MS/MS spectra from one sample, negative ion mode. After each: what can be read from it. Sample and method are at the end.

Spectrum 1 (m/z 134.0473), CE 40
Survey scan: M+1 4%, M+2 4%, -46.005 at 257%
53.0457 / 6, 80.9651 / 14, 86.1228 / 6, 92.0258 / 22 "C4H2N3- loss of CH2N2", 107.0363 / 78 "C4H3N4- loss of HCN", 124.0685 / 7, 134.0473 / 999 "precursor"
-> Ion formula C5H4N5-; adduct and structure open. tR 0.6 min.

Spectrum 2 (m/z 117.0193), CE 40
59.0137 / 372 "C2H3O2- loss of C2H2O2", 65.8828 / 56, 71.0501 / 70, 73.0296 / 999 "C3H5O2- loss of CO2", 80.9873 / 68, 99.0084 / 90 "C4H3O3- loss of H2O", 117.0194 / 493 "precursor"
-> Ion formula C4H5O4-; adduct and structure open. tR 0.7 min.

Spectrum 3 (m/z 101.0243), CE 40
59.0136 / 999 "C2H3O2- loss of C2H2O", 60.0170 / 625, 67.0052 / 275, 73.0296 / 429 "C3H5O2- loss of CO", 101.0243 / 566 "precursor"
-> C4H5O3-; most likely C4H6O3 as [M-H]-. No structure assigned. tR 0.8 min.
Structure candidates for C4H6O3 [M-H]-, most likely first: Methyl pyruvate, COC(=O)C(C)=O (12%); 1-hydroxybutane-2,3-dione, CC(=O)C(=O)CO (in silico) (9%); 4-hydroxy-2-oxobutanal, O=CC(=O)CCO (3%); something else (76%)

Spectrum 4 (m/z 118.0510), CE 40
59.0137 / 999 "C2H3O2- loss of C2H5NO"
-> C4H8NO3-; most likely C4H9NO3 as [M-H]-. No structure assigned. Likely class: Carboxylic acids and derivatives. tR 0.9 min.
Structure candidates for C4H9NO3 [M-H]-, most likely first: threonine, CC(O)C(N)C(=O)O (44%); N-hydroxy-N-(2-hydroxyethyl)acetamide, CC(=O)N(O)CCO (9%); .gamma.-Amino-.beta.-hydroxybutyric acid, NCC(O)CC(=O)O (8%); N-ethoxy-N-hydroxyacetamide, CCON(O)C(C)=O (8%); N-hydroxy-N-(1-hydroxyethyl)acetamide, CC(=O)N(O)C(C)O (5%); something else (26%)

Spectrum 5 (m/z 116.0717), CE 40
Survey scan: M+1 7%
59.0137 / 999 "C2H3O2- loss of C3H7N"
-> Ion formula C5H10NO2-; adduct and structure open. tR 1.1 min.

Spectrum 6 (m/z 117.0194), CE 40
59.0137 / 345 "C2H3O2- loss of C2H2O2", 62.0310 / 50, 70.9630 / 61, 71.0503 / 70, 73.0296 / 999 "C3H5O2- loss of CO2", 99.0086 / 133 "C4H3O3- loss of H2O", 99.9255 / 120, 117.0195 / 430 "precursor"
-> Ion formula C4H5O4-; adduct and structure open. tR 1.4 min.

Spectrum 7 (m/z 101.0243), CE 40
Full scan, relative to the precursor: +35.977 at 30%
57.0345 / 266 "C3H5O- loss of CO2", 59.0136 / 999 "C2H3O2- loss of C2H2O", 60.0170 / 444, 73.0295 / 353 "C3H5O2- loss of CO", 74.0202 / 289, 101.0244 / 384 "precursor"
-> C4H5O3-; most likely C4H6O3 as [M-H]-. No structure assigned. tR 1.6 min.
Structure candidates for C4H6O3 [M-H]-, most likely first: 2-Oxobutyric acid, CCC(=O)C(=O)O (6%); 3-hydroxybut-2-enoic acid, CC(O)=CC(=O)O (6%); Methylmalonic acid semialdehyde, CC(C=O)C(=O)O (4%); something else (84%)

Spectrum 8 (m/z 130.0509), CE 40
58.0212 / 242, 69.0447 / 228, 88.0407 / 999 "C3H6NO2- loss of C2H2O", 112.0404 / 243 "C5H6NO2- loss of H2O", 130.0507 / 641 "precursor"
-> Ion formula C5H8NO3-; adduct and structure open. tR 1.6 min.

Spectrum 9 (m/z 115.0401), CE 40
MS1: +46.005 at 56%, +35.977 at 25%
59.0137 / 807 "C2H3O2- loss of C3H4O", 71.0140 / 999 "C3H3O2- loss of C2H4O", 71.0503 / 334 "C4H7O- loss of CO2", 90.1221 / 313, 115.0402 / 920 "precursor"
-> C5H7O3-; most likely C5H8O3 as [M-H]-. No structure assigned. tR 1.8 min.
Structure candidates for C5H8O3 [M-H]-, most likely first: 5-oxopentanoate, O=CCCCC(=O)O (27%); 4-hydroxy-2-oxopentanal, CC(O)CC(=O)C=O (in silico) (12%); Hydroxyethyl acrylate, C=CC(=O)OCCO (4%); something else (57%)

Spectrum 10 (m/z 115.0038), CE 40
71.0140 / 999 "C3H3O2- loss of CO2", 71.0504 / 324
-> C4H3O4-; most likely C4H4O4 as [M-H]-. No structure assigned. tR 1.9 min.
Structure candidates for C4H4O4 [M-H]-, most likely first: Fumaric acid, O=C(O)C=CC(=O)O (41%); something else (59%)

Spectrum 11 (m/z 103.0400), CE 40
57.0344 / 515 "C3H5O- loss of CH2O2", 59.0136 / 999 "C2H3O2- loss of C2H4O", 69.8841 / 336, 73.0298 / 523 "C3H5O2- loss of CH2O", 84.0814 / 392
-> Ion formula C4H7O3-; adduct and structure open. tR 1.9 min.

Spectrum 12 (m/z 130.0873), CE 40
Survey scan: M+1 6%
78.9330 / 7, 86.0618 / 10 "C4H8NO- loss of C2H4O", 88.0407 / 29 "C3H6NO2- loss of C3H6", 130.0874 / 999 "precursor"
-> Ion formula C6H12NO2-; adduct and structure open. tR 2.1 min.

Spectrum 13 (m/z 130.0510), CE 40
86.0616 / 294 "C4H8NO- loss of CO2", 88.0408 / 999 "C3H6NO2- loss of C2H2O", 130.0507 / 651 "precursor"
-> Ion formula C5H8NO3-; adduct and structure open. Likely class: Carboxylic acids and derivatives. tR 2.4 min.

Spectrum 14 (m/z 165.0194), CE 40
67.0545 / 42, 89.8930 / 45, 93.0346 / 427 "C6H5O- loss of C2O3", 108.0222 / 56, 121.0295 / 694 "C7H5O2- loss of CO2", 123.0556 / 51, 130.9275 / 52, 136.0166 / 468 "C7H4O3-•", 137.0244 / 999 "C7H5O3- loss of CO", 149.0096 / 896
-> C8H5O4-; most likely C8H6O4 as [M-H]-. No structure assigned. tR 3.1 min.
Structure candidates for C8H6O4 [M-H]-, most likely first: 2,5-dihydroxybenzene-1,3-dicarbaldehyde, O=Cc1cc(O)cc(C=O)c1O (6%); formyl 4-hydroxybenzoate, O=COC(=O)c1ccc(O)cc1 (4%); something else (90%)

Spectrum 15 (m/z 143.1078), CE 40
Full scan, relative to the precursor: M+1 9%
55.9155 / 471, 59.0137 / 619 "C2H3O2- loss of C6H12", 83.0504 / 519 "C5H7O- loss of C3H8O", 96.1195 / 549, 101.0606 / 999 "C5H9O2- loss of C3H6", 127.1417 / 498
-> C8H15O2-; most likely C8H16O2 as [M-H]-. No structure assigned. tR 3.7 min.
Structure candidates for C8H16O2 [M-H]-, most likely first: Isopropyl isovalerate, CC(C)CC(=O)OC(C)C (25%); Propyl isovalerate, CCCOC(=O)CC(C)C (11%); Propyl valerate, CCCCC(=O)OCCC (9%); propan-2-yl (2R)-2-methylbutanoate, CCC(C)C(=O)OC(C)C (6%); oct-1-ene-4,4-diol, C=CCC(O)(O)CCCC (3%); something else (46%)

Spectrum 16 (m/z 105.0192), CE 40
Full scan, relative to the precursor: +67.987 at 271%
59.0137 / 999 "C2H3O2- loss of CH2O2", 72.9935 / 567 "C2HO3- loss of CH4O", 75.0092 / 479 "C2H3O3- loss of CH2O", 105.0192 / 932 "precursor"
-> Ion formula C3H5O4-; adduct and structure open. tR 3.9 min.

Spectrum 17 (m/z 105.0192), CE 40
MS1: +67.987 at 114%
59.0136 / 999 "C2H3O2- loss of CH2O2", 82.9938 / 344, 93.0066 / 391, 105.0193 / 630 "precursor"
-> Ion formula C3H5O4-; adduct and structure open. tR 4.3 min.

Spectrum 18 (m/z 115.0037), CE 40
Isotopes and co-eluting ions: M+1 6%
59.0135 / 46 "C2H3O2- loss of C2O2", 71.0139 / 999 "C3H3O2- loss of CO2", 71.0503 / 43, 115.0034 / 145 "precursor"
-> C4H3O4-; most likely C4H4O4 as [M-H]-. No structure assigned. tR 4.7 min.
Structure candidates for C4H4O4 [M-H]-, most likely first: Fumaric acid, O=C(O)C=CC(=O)O (45%); something else (55%)

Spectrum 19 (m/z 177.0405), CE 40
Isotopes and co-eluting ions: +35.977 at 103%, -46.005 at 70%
59.0136 / 999 "C2H3O2-", 80.9173 / 366, 103.8816 / 306
-> Ion formula C6H9O6-; adduct and structure open. tR 5.5 min.

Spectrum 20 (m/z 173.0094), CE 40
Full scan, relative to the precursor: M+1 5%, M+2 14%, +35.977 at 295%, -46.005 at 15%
59.0137 / 58 "C2H3O2- acetate or sugar cross-ring ion", 71.0139 / 253 "C3H3O2-", 83.0142 / 32 "C4H3O2- loss of C2H2O4", 87.0090 / 43 "C3H3O3- loss of C3H2O3", 99.0085 / 59 "C4H3O3- loss of C2H2O3", 111.0814 / 38, 112.9881 / 400 "C4HO4- from *C1OC(=O)C(=O)C1=O", 115.0036 / 38 "C4H3O4- loss of C2H2O2", 124.9879 / 151, 140.9827 / 55, 142.9986 / 999 "C5H3O5- loss of CH2O", 154.9475 / 288
-> [M-H]-, C6H6O6, C(O)(CO)C1OC(=O)C(=O)C1=O, Dehydroascorbic acid [level 2]. Compound class: Organoheterocyclic compounds / Lactones. tR 6.0 min.

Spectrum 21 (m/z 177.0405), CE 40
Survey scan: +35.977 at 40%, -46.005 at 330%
51.0279 / 79, 59.0137 / 999 "C2H3O2-", 94.9250 / 179, 141.1493 / 97
-> Ion formula C6H9O6-; adduct and structure open. tR 6.3 min.

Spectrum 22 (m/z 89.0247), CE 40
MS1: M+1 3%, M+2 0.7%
59.0135 / 22 "C2H3O2- loss of CH2O", 68.0614 / 18, 71.0134 / 17 "C3H3O2- loss of H2O", 81.1162 / 18, 89.0246 / 999 "precursor"
-> C3H5O3-; most likely C3H6O3 as [M-H]-. No structure assigned. tR 6.3 min.
Structure candidates for C3H6O3 [M-H]-, most likely first: Glyceraldehyde, O=CC(O)CO (41%); 3-hydroxypropionic acid, O=C(O)CCO (3%); something else (56%)

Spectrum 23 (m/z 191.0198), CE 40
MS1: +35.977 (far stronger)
59.0136 / 999 "C2H3O2-", 71.0139 / 417 "C3H3O2-", 83.0145 / 165 "C4H3O2-", 99.0084 / 171 "C4H3O3- loss of C2H4O4", 112.9883 / 869 "C4HO4- loss of C2H6O3"
-> C6H7O7-; most likely C6H8O7 as [M-H]-. No structure assigned. tR 6.6 min.
Structure candidates for C6H8O7 [M-H]-, most likely first: O=C1OC(C(O)CO)C(O)=C1OO (6%); 5-[(1S)-1,2-dihydroxyethyl]-3,3-dihydroxyoxolane-2,4-dione, O=C1OC(C(O)CO)C(=O)C1(O)O (6%); dehydroascorbate (bicyclic form), O=C1OC2C(O)COC2(O)C1(O)O (5%); 5-[(1S)-1,2-dihydroxyethyl]-3,4,5-trihydroxyfuran-2-one, O=C1OC(O)(C(O)CO)C(O)=C1O (4%); O=C1OC(C(O)CO)C(O)(O)C1=O (in silico) (3%); something else (76%)

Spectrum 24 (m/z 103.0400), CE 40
57.0344 / 647 "C3H5O- loss of CH2O2", 59.0136 / 999 "C2H3O2- loss of C2H4O", 73.0296 / 355 "C3H5O2- loss of CH2O", 79.0235 / 261, 103.0400 / 717 "precursor"
-> Ion formula C4H7O3-; adduct and structure open. Likely class: Organooxygen compounds. tR 6.9 min.

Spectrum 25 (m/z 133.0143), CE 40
59.0136 / 71 "C2H3O2- loss of C2H2O3", 71.0139 / 403 "C3H3O2- loss of CH2O3", 72.9932 / 100 "C2HO3- loss of C2H4O2", 78.9593 / 36, 87.0455 / 63, 88.0486 / 35, 89.0249 / 60 "C3H5O3- loss of CO2", 91.0506 / 74, 96.9694 / 274, 115.0036 / 999 "C4H3O4- loss of H2O", 133.0143 / 423 "precursor"
-> Ion formula C4H5O5-; adduct and structure open. tR 7.1 min.

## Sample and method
Sample origin: Homo sapiens
MS platform: Thermo Q Exactive Plus Orbitrap
This injection: clinical group: glioblastoma; material: peripheral blood myeloid cells; treatment: PBMC; chromatography: HILIC; Water''s Xbridge amide (100 x 3mm, 3.5 um)
Data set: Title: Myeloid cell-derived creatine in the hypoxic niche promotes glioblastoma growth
